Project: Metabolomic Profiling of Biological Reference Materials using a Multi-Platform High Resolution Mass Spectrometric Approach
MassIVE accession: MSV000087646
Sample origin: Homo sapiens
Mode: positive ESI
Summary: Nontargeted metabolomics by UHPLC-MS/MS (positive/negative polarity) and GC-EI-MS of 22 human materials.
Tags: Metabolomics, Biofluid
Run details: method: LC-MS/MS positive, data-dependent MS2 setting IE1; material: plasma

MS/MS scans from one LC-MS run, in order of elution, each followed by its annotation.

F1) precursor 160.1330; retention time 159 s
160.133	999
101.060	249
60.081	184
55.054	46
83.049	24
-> Fragments: 101.060 C5H9O2+, 83.049 C5H7O+, 60.081 C3H10N+, 55.054 C4H7+. Ion formula C8H18NO2+; adduct and structure open.

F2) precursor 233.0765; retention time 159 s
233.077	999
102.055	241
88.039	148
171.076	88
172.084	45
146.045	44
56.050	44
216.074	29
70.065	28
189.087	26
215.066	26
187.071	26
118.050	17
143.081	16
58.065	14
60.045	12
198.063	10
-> Fragments: 171.076 C7H11N2O3+, 102.055 C4H8NO2+, 88.039 C3H6NO2+. Ion formula C8H13N2O6+; adduct and structure open. Likely class: Carboxylic acids and derivatives.

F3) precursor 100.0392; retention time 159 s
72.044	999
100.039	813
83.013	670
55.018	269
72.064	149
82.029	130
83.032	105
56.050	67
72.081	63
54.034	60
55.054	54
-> Ion C4H6NO2+, likely [M+H]+ of C4H5NO2; structure open.
Possible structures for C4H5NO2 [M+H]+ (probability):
- Succinimide, O=C1CCC(=O)N1: 0.33
- 5-iminooxolan-2-one, N=C1CCC(=O)O1: 0.12
- something else: 0.55

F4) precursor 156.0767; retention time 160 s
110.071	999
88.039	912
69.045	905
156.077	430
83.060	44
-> Fragments: 110.071 C5H8N3+, 88.039 C3H6NO2+, 83.060 C4H7N2+, 69.045 C3H5N2+. [M+H]+ of 3-(1-Pyrazolyl)-alanine (C6H9N3O2); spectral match. NC(Cn1cccn1)C(=O)O. Class: Organic acids and derivatives / Carboxylic acids and derivatives.

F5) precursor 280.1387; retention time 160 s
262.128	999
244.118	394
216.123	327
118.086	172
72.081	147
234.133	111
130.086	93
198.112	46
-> Fragments: 262.128 C11H20NO6+, 244.118 C11H18NO5+, 216.123 C10H18NO4+, 118.086 C5H12NO2+. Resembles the [M+H]+ spectrum of a known compound (CC(C)CC(NC(C=O)C(O)C(O)C(O)CO)C(=O)O, m/z 294.1547); the precursor differs by -CH2. Formula C11H21NO7, [M+H]+. Suggests one CH2 fewer (demethylated form or lower homolog). The formula is firmer than the structure.

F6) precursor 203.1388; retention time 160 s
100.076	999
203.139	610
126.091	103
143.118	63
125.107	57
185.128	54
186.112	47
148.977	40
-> Main product ions: 143.118 C7H15N2O+, 126.091 C7H12NO+, 125.107 C7H13N2+, 100.076 C5H10NO+. Ion formula C9H19N2O3+; adduct and structure open.

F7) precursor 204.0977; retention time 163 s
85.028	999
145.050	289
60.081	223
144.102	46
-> Ion formula C7H14N3O4+; adduct and structure open. Another ion of the same compound would help confirm this.

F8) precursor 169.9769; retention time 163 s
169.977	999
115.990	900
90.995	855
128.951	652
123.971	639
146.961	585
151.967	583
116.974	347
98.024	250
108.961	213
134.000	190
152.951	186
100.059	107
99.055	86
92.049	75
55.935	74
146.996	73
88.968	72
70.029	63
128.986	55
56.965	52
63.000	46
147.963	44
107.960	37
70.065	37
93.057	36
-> Assigned ions: 151.967 C4H4Cl2NO+, 128.951 C2H3Cl2O2+, 123.971 C3H4Cl2N+, 115.990 C4H3ClNO+, 108.961 C3H3Cl2+, 90.995 C3H4ClO+. Ion formula C4H6Cl2NO2+; adduct and structure open.

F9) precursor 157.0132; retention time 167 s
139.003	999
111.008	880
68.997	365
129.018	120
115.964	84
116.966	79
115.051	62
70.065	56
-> Ion formula C6H5O5+; adduct and structure open.

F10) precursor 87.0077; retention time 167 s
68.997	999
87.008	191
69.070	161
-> Ion formula C3H3O3+; adduct and structure open.

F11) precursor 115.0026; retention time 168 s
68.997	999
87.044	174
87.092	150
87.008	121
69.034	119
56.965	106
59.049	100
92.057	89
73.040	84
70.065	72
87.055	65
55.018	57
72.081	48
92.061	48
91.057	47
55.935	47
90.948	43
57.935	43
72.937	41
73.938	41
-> Ion formula C4H3O4+; adduct and structure open.

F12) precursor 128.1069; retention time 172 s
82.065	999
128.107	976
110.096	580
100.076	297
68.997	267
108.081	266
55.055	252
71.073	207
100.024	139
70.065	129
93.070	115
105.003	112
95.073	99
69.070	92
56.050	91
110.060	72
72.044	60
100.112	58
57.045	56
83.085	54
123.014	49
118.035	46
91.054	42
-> Ion formula C7H14NO+; adduct and structure open.

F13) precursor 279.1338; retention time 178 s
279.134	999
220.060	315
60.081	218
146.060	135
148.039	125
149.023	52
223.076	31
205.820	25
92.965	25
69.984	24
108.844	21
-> Ion formula C14H19N2O4+; adduct and structure open.

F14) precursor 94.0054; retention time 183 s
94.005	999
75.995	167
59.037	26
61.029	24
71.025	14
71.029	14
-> Ion C2H5ClNO+, likely [M+H]+ of C2H4ClNO; structure open.
Possible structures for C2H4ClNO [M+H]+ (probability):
- Chloroacetamide, NC(=O)CCl: 0.41
- N-chloroacetamide, CC(=O)NCl: 0.20
- 2-amino-2-chloroacetaldehyde, NC(Cl)C=O: 0.04
- something else: 0.35

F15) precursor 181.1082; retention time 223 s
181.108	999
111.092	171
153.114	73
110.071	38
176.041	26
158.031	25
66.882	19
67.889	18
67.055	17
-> Ion formula C8H13N4O+; adduct and structure open.

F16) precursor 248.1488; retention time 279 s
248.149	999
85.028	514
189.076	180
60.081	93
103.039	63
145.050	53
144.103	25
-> Assigned ions: 189.076 C8H13O5+, 103.039 C4H7O3+, 85.028 C4H5O2+, 60.081 C3H10N+. C11H21NO5, seen as [M+H]+: CAR 4:0;O.

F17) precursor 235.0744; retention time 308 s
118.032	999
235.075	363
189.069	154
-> Ion C8H15N2O4S+, likely [M+H]+ of C8H14N2O4S; structure open.
Possible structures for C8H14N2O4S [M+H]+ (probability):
- CC(NC(=O)C1C[S+]([O-])CCN1)C(=O)O (in silico): 0.14
- something else: 0.86

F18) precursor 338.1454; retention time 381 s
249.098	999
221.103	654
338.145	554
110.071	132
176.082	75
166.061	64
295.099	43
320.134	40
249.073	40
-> Ion formula C14H20N5O5+; adduct and structure open. Likely class: Polypeptides.
Possible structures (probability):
- CC(NC(=O)C(Cc1cnc[nH]1)NC(=O)C1CCC(=O)N1)C(=O)O as [M+H]+: 0.30
- CC(NC(=O)C(Cc1cnc[nH]1)NC(=O)C(N)CCC(=O)O)C(=O)O as [M+H-H2O]+: 0.15
- something else: 0.55
